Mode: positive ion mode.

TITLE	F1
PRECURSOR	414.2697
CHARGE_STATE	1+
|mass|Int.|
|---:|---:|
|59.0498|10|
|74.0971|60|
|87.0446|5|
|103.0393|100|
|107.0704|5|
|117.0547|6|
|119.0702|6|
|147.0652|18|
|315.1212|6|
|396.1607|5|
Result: The ion is C18H40NO9+. It comes off at 4.8 min.
Fragment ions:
  147.0652: C6H11O4+
  119.0702: C5H11O3+
  117.0547: C5H9O3+
  107.0704: C4H11O3+
  103.0393: C4H7O3+
  87.0446: C4H7O2+
  59.0498: C3H7O+

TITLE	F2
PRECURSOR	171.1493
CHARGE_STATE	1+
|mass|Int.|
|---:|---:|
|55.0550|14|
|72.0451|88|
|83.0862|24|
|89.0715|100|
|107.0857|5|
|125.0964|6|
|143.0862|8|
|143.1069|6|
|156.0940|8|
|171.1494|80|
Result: C9H19N2O+; most likely C9H18N2O as [M+H]+. No structure assigned. It comes off at 3.5 min.
Fragment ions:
  171.1494: C9H19N2O+ precursor
  125.0964: C8H13O+ loss of CH6N2
  107.0857: C8H11+ loss of CH8N2O
  89.0715: C3H9N2O+ loss of C6H10
  83.0862: C6H11+ loss of C3H8N2O
  72.0451: C3H6NO+ loss of C6H13N
  55.0550: C4H7+
Candidates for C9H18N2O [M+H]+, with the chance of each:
  3-Cyclohexyl-1,1-dimethylurea, CN(C)C(=O)NC1CCCCC1 37%
  not listed 63%

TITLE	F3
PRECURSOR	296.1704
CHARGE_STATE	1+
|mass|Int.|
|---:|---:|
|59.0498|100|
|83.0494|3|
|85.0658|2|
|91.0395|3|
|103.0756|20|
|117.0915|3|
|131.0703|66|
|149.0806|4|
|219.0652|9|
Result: C12H26NO7+; most likely C12H22O7 as [M+NH4]+. No structure assigned. Class: Carboxylic acids and derivatives. It comes off at 3.7 min.
Fragment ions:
  131.0703: C6H11O3+
  103.0756: C5H11O2+
  59.0498: C3H7O+

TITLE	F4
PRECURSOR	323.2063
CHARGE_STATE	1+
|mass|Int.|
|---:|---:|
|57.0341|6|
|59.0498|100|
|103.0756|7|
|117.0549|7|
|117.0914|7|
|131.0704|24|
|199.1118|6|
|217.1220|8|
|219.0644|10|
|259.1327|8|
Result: C15H31O7+; most likely C15H30O7 as [M+H]+. No structure assigned. It comes off at 4.7 min.
Fragment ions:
  131.0704: C6H11O3+
  117.0914: C6H13O2+
  117.0549: C5H9O3+
  103.0756: C5H11O2+
  59.0498: C3H7O+
  57.0341: C3H5O+

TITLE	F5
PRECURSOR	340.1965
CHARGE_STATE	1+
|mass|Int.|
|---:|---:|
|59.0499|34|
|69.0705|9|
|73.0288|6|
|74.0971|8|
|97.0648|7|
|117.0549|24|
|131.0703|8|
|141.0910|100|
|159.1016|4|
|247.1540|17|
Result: C14H30NO8+; most likely C14H26O8 as [M+NH4]+. No structure assigned. It comes off at 4.6 min.
Fragment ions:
  247.1540: C12H23O5+ loss of C2H7NO3
  159.1016: C8H15O3+
  141.0910: C8H13O2+
  131.0703: C6H11O3+
  117.0549: C5H9O3+
  97.0648: C6H9O+
  73.0288: C3H5O2+
  69.0705: C5H9+
  59.0499: C3H7O+

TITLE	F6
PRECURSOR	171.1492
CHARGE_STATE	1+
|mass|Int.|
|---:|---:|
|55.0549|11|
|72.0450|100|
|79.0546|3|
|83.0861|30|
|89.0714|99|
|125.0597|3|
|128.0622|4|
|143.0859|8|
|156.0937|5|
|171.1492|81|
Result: C9H19N2O+; most likely C9H18N2O as [M+H]+. No structure assigned. It comes off at 3.1 min.
Fragment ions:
  171.1492: C9H19N2O+ precursor
  89.0714: C3H9N2O+ loss of C6H10
  83.0861: C6H11+ loss of C3H8N2O
  72.0450: C3H6NO+ loss of C6H13N
  55.0549: C4H7+
Candidates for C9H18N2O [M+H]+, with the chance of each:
  3-Cyclohexyl-1,1-dimethylurea, CN(C)C(=O)NC1CCCCC1 37%
  not listed 63%

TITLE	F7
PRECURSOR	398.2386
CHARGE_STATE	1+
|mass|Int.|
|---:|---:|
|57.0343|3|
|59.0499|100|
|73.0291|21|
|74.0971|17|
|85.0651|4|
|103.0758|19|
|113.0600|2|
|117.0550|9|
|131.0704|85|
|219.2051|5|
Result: C17H36NO9+; most likely C17H32O9 as [M+NH4]+. No structure assigned. It comes off at 5.4 min.
Fragment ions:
  131.0704: C6H11O3+
  117.0550: C5H9O3+
  103.0758: C5H11O2+
  85.0651: C5H9O+
  73.0291: C3H5O2+
  59.0499: C3H7O+

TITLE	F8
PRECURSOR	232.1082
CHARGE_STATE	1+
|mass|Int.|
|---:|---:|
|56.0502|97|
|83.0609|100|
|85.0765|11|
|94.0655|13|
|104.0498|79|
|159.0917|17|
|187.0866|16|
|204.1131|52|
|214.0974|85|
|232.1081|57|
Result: [M+H]+, C12H13N3O2, Cc1c(NC=O)c(=O)n(-c2ccccc2)n1C, 4-Formylaminoantipyrine [level 2] Stereochemistry is not determined. (Organoheterocyclic compounds / Azoles). It comes off at 2.5 min.
Fragment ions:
  232.1081: C12H14N3O2+ precursor
  214.0974: C12H12N3O+ loss of H2O
  204.1131: C11H14N3O+ loss of CO
  187.0866: C11H11N2O+ loss of CH3NO
  159.0917: C10H11N2+ loss of C2H3NO2
  104.0498: C7H6N+
  94.0655: C6H8N+
  85.0765: C4H9N2+
  83.0609: C4H7N2+
  56.0502: C3H6N+

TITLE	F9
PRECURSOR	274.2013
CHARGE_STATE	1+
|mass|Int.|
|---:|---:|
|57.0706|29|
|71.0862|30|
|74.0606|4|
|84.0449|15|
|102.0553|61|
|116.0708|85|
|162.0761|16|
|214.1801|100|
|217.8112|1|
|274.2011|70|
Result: C14H28NO4+; most likely C14H27NO4 as [M+H]+. No structure assigned. Class: Carboxylic acids and derivatives. It comes off at 4.0 min.
Fragment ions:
  274.2011: C14H28NO4+ precursor
  214.1801: C12H24NO2+ loss of C2H4O2
  162.0761: C6H12NO4+
  116.0708: C5H10NO2+
  102.0553: C4H8NO2+
  84.0449: C4H6NO+
  71.0862: C5H11+
  57.0706: C4H9+
Candidates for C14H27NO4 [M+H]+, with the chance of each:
  3-[2-carboxyethyl(octyl)amino]propanoic acid, CCCCCCCCN(CCC(=O)O)CCC(=O)O 36%
  3-[2-carboxyethyl(2-ethylhexyl)amino]propanoic acid, CCCCC(CC)CN(CCC(=O)O)CCC(=O)O 18%
  not listed 46%

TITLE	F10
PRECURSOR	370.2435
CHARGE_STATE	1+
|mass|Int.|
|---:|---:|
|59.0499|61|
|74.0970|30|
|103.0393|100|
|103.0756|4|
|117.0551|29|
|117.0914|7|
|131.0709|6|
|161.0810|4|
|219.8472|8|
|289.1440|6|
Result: The ion is C16H36NO8+. Class: Carboxylic acids and derivatives. It comes off at 4.5 min.
Fragment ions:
  161.0810: C7H13O4+
  131.0709: C6H11O3+
  117.0914: C6H13O2+
  117.0551: C5H9O3+
  103.0756: C5H11O2+
  103.0393: C4H7O3+
  59.0499: C3H7O+

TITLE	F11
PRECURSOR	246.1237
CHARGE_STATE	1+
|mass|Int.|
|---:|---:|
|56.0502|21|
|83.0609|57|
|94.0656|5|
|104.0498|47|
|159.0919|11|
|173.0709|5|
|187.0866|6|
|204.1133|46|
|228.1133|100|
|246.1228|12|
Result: [M+H]+, C13H15N3O2, CC(=O)Nc1c(C)n(C)n(-c2ccccc2)c1=O, 4-Acetamidoantipyrine [level 2]. It comes off at 2.5 min.
Fragment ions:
  246.1228: C13H16N3O2+ precursor
  228.1133: C13H14N3O+ loss of H2O
  204.1133: C11H14N3O+ loss of C2H2O
  187.0866: C11H11N2O+ (piece *c1c(C)n(C)n(-c2ccccc2)c1=O)
  173.0709: C10H9N2O+ loss of C3H7NO
  159.0919: C10H11N2+ loss of C3H5NO2
  104.0498: C7H6N+
  94.0656: C6H8N+
  83.0609: C4H7N2+
  56.0502: C3H6N+

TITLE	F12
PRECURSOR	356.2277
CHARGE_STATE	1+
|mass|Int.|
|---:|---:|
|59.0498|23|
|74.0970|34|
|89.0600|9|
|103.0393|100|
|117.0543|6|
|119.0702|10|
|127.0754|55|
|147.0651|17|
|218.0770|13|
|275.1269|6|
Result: The ion is C15H34NO8+. It comes off at 3.9 min.
Fragment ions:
  147.0651: C6H11O4+
  127.0754: C7H11O2+
  119.0702: C5H11O3+
  117.0543: C5H9O3+
  103.0393: C4H7O3+
  89.0600: C4H9O2+
  59.0498: C3H7O+

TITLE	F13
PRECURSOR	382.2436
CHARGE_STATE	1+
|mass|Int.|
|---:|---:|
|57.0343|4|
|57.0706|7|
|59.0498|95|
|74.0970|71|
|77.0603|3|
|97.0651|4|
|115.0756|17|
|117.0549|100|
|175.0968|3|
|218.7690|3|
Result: The ion is C17H36NO8+. It comes off at 5.3 min.
Fragment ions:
  117.0549: C5H9O3+
  115.0756: C6H11O2+
  97.0651: C6H9O+
  59.0498: C3H7O+
  57.0706: C4H9+

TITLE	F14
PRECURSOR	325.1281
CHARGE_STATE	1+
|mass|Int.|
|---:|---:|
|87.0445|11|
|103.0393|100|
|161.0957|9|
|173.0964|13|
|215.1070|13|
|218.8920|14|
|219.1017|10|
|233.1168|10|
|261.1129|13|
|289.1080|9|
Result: C16H21O7+; most likely C16H20O7 as [M+H]+. No structure assigned. It comes off at 3.4 min.
Fragment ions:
  289.1080: C16H17O5+ loss of 2 H2O
  261.1129: C15H17O4+ loss of CH2O2 + H2O
  233.1168: C14H17O3+ loss of C2H4O4
  219.1017: C13H15O3+
  215.1070: C14H15O2+
  173.0964: C12H13O+
  161.0957: C11H13O+
  103.0393: C4H7O3+
  87.0445: C4H7O2+

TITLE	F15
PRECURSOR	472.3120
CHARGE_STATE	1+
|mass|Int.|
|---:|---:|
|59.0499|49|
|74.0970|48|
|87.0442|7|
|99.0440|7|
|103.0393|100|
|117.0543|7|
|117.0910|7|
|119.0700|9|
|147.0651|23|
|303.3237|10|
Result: The ion is C21H46NO10+. It comes off at 5.4 min.
Fragment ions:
  147.0651: C6H11O4+
  119.0700: C5H11O3+
  117.0910: C6H13O2+
  117.0543: C5H9O3+
  103.0393: C4H7O3+
  99.0440: C5H7O2+
  87.0442: C4H7O2+
  59.0499: C3H7O+

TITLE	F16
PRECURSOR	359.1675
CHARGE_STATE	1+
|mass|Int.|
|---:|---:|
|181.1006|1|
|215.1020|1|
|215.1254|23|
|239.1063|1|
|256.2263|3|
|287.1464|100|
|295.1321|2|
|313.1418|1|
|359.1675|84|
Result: C15H28NaO8+; most likely C15H28O8 as [M+Na]+. No structure assigned. Class: Carboxylic acids and derivatives. It comes off at 4.8 min.
Fragment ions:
  359.1675: C15H28NaO8+ precursor
  287.1464: C12H24NaO6+ loss of C3H4O2
  215.1254: C9H20NaO4+
Candidates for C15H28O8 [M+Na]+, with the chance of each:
  C=COCCOCCOCCOCCOCCOCCC(=O)O 12%
  not listed 88%

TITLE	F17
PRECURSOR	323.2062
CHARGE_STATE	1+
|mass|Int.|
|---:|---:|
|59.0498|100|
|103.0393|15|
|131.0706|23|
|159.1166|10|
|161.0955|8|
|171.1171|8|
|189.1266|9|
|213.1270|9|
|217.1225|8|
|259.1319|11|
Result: C15H31O7+; most likely C15H30O7 as [M+H]+. No structure assigned. It comes off at 5.0 min.
Fragment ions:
  171.1171: C13H15+
  161.0955: C11H13O+
  159.1166: C12H15+
  131.0706: C6H11O3+
  103.0393: C4H7O3+
  59.0498: C3H7O+

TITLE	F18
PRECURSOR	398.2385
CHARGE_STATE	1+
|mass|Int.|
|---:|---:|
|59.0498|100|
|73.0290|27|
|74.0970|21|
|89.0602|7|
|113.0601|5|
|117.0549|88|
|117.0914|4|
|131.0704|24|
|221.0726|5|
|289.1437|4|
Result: The ion is C17H36NO9+. Class: Carboxylic acids and derivatives. It comes off at 5.1 min.
Fragment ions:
  131.0704: C6H11O3+
  117.0914: C6H13O2+
  117.0549: C5H9O3+
  113.0601: C6H9O2+
  89.0602: C4H9O2+
  73.0290: C3H5O2+
  59.0498: C3H7O+

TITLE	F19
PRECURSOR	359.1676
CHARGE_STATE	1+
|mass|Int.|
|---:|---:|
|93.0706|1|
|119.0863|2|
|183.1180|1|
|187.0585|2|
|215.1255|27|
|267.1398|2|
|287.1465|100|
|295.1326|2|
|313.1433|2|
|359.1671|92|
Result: C15H28NaO8+; most likely C15H28O8 as [M+Na]+. No structure assigned. It comes off at 5.3 min.
Fragment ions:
  359.1671: C15H28NaO8+ precursor
  287.1465: C12H24NaO6+ loss of C3H4O2
  215.1255: C9H20NaO4+
Candidates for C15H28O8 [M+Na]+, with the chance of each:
  C=COCCOCCOCCOCCOCCOCCC(=O)O 19%
  O=C(O)CCOCCOCCCCCOCCOCCC(=O)O (in silico) 3%
  not listed 78%

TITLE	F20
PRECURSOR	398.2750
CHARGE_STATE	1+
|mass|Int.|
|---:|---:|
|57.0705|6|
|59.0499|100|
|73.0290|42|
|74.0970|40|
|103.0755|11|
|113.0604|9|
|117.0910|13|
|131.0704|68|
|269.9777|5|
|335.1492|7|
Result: The ion is C18H40NO8+. It comes off at 5.5 min.
Fragment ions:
  131.0704: C6H11O3+
  117.0910: C6H13O2+
  113.0604: C6H9O2+
  103.0755: C5H11O2+
  73.0290: C3H5O2+
  59.0499: C3H7O+
  57.0705: C4H9+

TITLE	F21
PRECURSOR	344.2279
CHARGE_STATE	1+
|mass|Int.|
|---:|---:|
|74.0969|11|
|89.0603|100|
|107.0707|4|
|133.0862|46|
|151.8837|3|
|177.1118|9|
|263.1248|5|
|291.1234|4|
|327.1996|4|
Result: heptaethylene glycol, OCCOCCOCCOCCOCCOCCOCCO; C14H30O8, [M+NH4]+. No standard was run. Class: Organooxygen compounds. It comes off at 2.6 min.
Fragment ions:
  177.1118: C8H17O4+ (piece *CCOCCOCCOCCO)
  133.0862: C6H13O3+ (piece *CCOCCOCCO)
  89.0603: C4H9O2+ (piece *CCOCCO)
Candidates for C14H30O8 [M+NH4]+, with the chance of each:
  heptaethylene glycol, OCCOCCOCCOCCOCCOCCOCCO 94%
  not listed 6%

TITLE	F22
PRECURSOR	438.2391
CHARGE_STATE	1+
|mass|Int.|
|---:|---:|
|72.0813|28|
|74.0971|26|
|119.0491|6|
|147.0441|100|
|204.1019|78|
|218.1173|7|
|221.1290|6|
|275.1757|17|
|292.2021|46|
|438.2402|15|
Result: C25H31N3O4, [M+H]+: Dicoumaroyl Spermidine or an isomer (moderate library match). O=C(C=Cc1ccc(O)cc1)NCCCCNCCCNC(=O)C=Cc1ccc(O)cc1. Belongs to Benzenoids / Benzene and substituted derivatives. It comes off at 3.7 min.
Fragment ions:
  438.2402: C25H32N3O4+ precursor
  292.2021: C16H26N3O2+
  275.1757: C16H23N2O2+
  221.1290: C12H17N2O2+
  204.1019: C12H14NO2+
  147.0441: C9H7O2+
  119.0491: C8H7O+
  72.0813: C4H10N+

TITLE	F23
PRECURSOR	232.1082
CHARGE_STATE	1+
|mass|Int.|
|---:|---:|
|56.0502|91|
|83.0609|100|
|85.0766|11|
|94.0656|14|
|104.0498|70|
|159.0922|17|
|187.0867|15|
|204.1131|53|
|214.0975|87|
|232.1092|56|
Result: 4-Formylaminoantipyrine, C12H13N3O2, [M+H]+, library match (level 2). SMILES Cc1c(NC=O)c(=O)n(-c2ccccc2)n1C. It comes off at 2.7 min.
Fragment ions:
  232.1092: C12H14N3O2+ precursor
  214.0975: C12H12N3O+ loss of H2O
  204.1131: C11H14N3O+ loss of CO
  187.0867: C11H11N2O+ loss of CH3NO
  159.0922: C10H11N2+ loss of C2H3NO2
  104.0498: C7H6N+
  94.0656: C6H8N+
  85.0766: C4H9N2+
  83.0609: C4H7N2+
  56.0502: C3H6N+

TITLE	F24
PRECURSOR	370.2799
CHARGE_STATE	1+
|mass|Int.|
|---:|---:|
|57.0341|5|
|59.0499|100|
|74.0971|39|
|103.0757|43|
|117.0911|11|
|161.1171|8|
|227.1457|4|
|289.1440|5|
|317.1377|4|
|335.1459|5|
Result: The ion is C17H40NO7+. It comes off at 4.8 min.
Fragment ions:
  161.1171: C8H17O3+
  117.0911: C6H13O2+
  103.0757: C5H11O2+
  59.0499: C3H7O+
  57.0341: C3H5O+

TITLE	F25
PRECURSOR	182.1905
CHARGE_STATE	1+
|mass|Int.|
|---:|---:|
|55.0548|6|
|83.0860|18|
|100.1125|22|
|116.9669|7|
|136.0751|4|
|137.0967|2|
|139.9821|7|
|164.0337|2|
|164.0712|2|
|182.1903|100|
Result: The ion is C12H24N+. Class: Organonitrogen compounds. It comes off at 3.3 min.
Fragment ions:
  182.1903: C12H24N+ precursor
  100.1125: C6H14N+ loss of C6H10
  83.0860: C6H11+ loss of C6H13N
  55.0548: C4H7+

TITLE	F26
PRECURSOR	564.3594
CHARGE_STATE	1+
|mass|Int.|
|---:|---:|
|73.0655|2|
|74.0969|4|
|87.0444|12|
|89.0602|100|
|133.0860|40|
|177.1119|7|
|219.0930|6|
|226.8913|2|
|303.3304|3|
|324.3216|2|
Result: dodecaethylene glycol, OCCOCCOCCOCCOCCOCCOCCOCCOCCOCCOCCOCCO; C24H50O13, [M+NH4]+. No standard was run. Class: Organooxygen compounds. It comes off at 4.0 min.
Fragment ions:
  177.1119: C8H17O4+ (piece *CCOCCOCCOCCO)
  133.0860: C6H13O3+ (piece *CCOCCOCCO)
  89.0602: C4H9O2+ (piece *CCOCCO)
  87.0444: C4H7O2+
Candidates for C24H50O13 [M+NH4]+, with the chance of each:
  dodecaethylene glycol, OCCOCCOCCOCCOCCOCCOCCOCCOCCOCCOCCOCCO 95%
  not listed 5%

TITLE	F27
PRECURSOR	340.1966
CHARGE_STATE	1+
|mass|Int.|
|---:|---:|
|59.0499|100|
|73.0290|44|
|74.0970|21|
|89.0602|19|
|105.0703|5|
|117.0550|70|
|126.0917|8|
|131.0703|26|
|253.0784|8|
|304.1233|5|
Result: The ion is C14H30NO8+. It comes off at 4.2 min.
Fragment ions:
  131.0703: C6H11O3+
  117.0550: C5H9O3+
  105.0703: C8H9+
  89.0602: C4H9O2+
  73.0290: C3H5O2+
  59.0499: C3H7O+

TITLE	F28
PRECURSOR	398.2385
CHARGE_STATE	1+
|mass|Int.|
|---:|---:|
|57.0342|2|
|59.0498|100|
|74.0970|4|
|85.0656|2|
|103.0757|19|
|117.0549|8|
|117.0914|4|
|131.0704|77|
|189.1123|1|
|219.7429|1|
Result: C17H36NO9+; most likely C17H32O9 as [M+NH4]+. No structure assigned. It comes off at 5.3 min.
Fragment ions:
  131.0704: C6H11O3+
  117.0549: C5H9O3+
  103.0757: C5H11O2+
  59.0498: C3H7O+

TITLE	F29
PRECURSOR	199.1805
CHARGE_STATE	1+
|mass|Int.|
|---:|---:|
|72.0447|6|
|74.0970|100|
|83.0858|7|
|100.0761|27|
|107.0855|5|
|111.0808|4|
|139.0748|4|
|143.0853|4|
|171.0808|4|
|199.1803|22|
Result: C11H23N2O+; most likely C11H22N2O as [M+H]+. No structure assigned. Class: Organic carbonic acids and derivatives. It comes off at 2.8 min.
Fragment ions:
  199.1803: C11H23N2O+ precursor
  107.0855: C8H11+ loss of C3H12N2O
  100.0761: C5H10NO+ loss of C6H13N
  83.0858: C6H11+
  74.0970: C4H12N+
  72.0447: C3H6NO+
Candidates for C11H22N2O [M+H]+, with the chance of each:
  3-cyclohexyl-1,1-diethylurea, CCN(CC)C(=O)NC1CCCCC1 20%
  not listed 80%

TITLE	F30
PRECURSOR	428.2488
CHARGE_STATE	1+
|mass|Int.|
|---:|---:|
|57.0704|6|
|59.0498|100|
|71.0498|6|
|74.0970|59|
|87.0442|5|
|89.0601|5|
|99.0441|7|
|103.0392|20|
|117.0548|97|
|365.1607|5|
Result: The ion is C18H38NO10+. It comes off at 5.0 min.
Fragment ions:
  117.0548: C5H9O3+
  103.0392: C4H7O3+
  99.0441: C5H7O2+
  89.0601: C4H9O2+
  87.0442: C4H7O2+
  71.0498: C4H7O+
  59.0498: C3H7O+
  57.0704: C4H9+

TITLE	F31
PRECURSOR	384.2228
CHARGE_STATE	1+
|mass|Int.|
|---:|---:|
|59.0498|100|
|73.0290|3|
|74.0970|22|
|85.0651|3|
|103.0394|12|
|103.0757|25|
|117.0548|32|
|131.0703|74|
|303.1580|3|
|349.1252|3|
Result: The ion is C16H34NO9+. Class: Carboxylic acids and derivatives. It comes off at 4.7 min.
Fragment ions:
  131.0703: C6H11O3+
  117.0548: C5H9O3+
  103.0757: C5H11O2+
  103.0394: C4H7O3+
  59.0498: C3H7O+

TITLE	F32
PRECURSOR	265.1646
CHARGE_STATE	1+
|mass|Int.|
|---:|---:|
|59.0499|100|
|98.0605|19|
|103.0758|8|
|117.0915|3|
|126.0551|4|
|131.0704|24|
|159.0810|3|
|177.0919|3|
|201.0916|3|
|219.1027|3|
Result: C12H25O6+; most likely C12H24O6 as [M+H]+. No structure assigned. It comes off at 3.7 min.
Fragment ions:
  131.0704: C6H11O3+
  103.0758: C5H11O2+
  59.0499: C3H7O+

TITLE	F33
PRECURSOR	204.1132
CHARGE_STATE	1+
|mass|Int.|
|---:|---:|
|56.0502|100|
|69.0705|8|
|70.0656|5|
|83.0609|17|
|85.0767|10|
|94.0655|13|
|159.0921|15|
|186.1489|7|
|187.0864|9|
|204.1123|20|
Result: [M+H]+, C11H13N3O, Cc1c(N)c(=O)n(-c2ccccc2)n1C, 4-Aminoantipyrine [level 2] No standard was run, so an isomer is possible. (Organoheterocyclic compounds > Azoles). It comes off at 2.5 min.
Fragment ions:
  204.1123: C11H14N3O+ precursor
  187.0864: C11H11N2O+ loss of NH3
  159.0921: C10H11N2+ loss of CH3NO
  94.0655: C6H8N+
  85.0767: C4H9N2+
  83.0609: C4H7N2+
  56.0502: C3H6N+

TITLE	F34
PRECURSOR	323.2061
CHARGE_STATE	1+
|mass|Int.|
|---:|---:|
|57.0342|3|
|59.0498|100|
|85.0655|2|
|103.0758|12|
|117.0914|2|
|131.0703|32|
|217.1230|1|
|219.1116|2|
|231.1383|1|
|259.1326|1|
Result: C15H31O7+; most likely C15H30O7 as [M+H]+. No structure assigned. Class: Organooxygen compounds. It comes off at 4.8 min.
Fragment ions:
  131.0703: C6H11O3+
  103.0758: C5H11O2+
  59.0498: C3H7O+
Candidates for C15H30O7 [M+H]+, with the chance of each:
  CC(O)COC(C)COC(C)COC(C)COC(C)C(=O)O (in silico) 16%
  CC(O)COC(C)COC(C)COC(C)COCCC(=O)O 3%
  not listed 81%

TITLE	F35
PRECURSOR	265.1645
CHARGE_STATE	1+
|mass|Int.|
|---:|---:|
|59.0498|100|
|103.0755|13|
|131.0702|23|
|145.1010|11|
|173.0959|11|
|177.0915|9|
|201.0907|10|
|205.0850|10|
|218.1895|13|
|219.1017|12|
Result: C12H25O6+; most likely C12H24O6 as [M+H]+. No structure assigned. It comes off at 3.9 min.
Fragment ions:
  177.0915: C11H13O2+ loss of CH12O4
  145.1010: C11H13+
  131.0702: C6H11O3+
  103.0755: C5H11O2+
  59.0498: C3H7O+

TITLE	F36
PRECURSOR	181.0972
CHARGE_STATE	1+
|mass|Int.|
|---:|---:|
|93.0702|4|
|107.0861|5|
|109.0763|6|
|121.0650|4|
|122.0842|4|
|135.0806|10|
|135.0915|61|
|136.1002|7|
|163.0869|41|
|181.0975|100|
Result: The ion is C9H13N2O2+. It comes off at 2.7 min.
Fragment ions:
  181.0975: C9H13N2O2+ precursor
  163.0869: C9H11N2O+ loss of H2O
  136.1002: C8H12N2+•
  135.0915: C8H11N2+ loss of CH2O2
  121.0650: C8H9O+ loss of CH4N2O
  109.0763: C6H9N2+ loss of C3H4O2
  107.0861: C8H11+ loss of CH2N2O2
  93.0702: C7H9+ loss of C2H4N2O2

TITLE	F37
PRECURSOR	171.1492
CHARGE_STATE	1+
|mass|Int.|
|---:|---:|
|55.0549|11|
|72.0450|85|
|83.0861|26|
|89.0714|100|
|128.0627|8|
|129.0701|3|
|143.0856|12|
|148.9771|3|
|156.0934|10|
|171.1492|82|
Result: C9H19N2O+; most likely C9H18N2O as [M+H]+. No structure assigned. It comes off at 4.9 min.
Fragment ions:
  171.1492: C9H19N2O+ precursor
  89.0714: C3H9N2O+ loss of C6H10
  83.0861: C6H11+ loss of C3H8N2O
  72.0450: C3H6NO+ loss of C6H13N
  55.0549: C4H7+
Candidates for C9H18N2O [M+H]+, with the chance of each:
  3-Cyclohexyl-1,1-dimethylurea, CN(C)C(=O)NC1CCCCC1 37%
  not listed 63%

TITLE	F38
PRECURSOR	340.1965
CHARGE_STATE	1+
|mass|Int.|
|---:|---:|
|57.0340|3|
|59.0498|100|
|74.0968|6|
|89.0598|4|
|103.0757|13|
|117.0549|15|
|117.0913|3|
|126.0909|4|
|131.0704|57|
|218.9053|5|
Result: C14H30NO8+; most likely C14H26O8 as [M+NH4]+. No structure assigned. It comes off at 4.4 min.
Fragment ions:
  131.0704: C6H11O3+
  117.0549: C5H9O3+
  103.0757: C5H11O2+
  59.0498: C3H7O+
Candidates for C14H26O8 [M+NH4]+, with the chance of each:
  CCOC(=O)COCCOCCOCCOCC(=O)OCC 17%
  not listed 83%

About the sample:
Source given for the study: environmental samples
Acquired on: Q Exactive HF
Preparation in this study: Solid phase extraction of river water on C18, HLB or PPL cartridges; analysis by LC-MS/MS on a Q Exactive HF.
Material: river water dissolved organic matter
Extract: PPL solid phase extraction
Study: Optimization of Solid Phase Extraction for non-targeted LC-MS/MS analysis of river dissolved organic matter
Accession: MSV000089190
